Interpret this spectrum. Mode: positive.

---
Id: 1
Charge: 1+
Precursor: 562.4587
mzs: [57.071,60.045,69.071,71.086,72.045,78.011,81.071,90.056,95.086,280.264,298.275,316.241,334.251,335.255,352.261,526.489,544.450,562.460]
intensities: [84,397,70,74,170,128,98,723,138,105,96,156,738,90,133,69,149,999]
ann: ["C4H9+","C2H6NO+","C5H9+","C5H11+","C3H6NO+",null,"C6H9+","C3H8NO2+","C7H11+","C18H34NO+","C18H36NO2+",null,"C17H37NO3P+",null,"C17H39NO4P+",null,"C31H63NO4P+ (H2O lost)","C31H65NO5P+ (precursor)"]
Assignment: Formula C31H64NO5P ([M+H]+), rings plus double bonds: 1. No structure assigned. Elutes at 7.6 min.

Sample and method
Organism or sample type: Homo sapiens
This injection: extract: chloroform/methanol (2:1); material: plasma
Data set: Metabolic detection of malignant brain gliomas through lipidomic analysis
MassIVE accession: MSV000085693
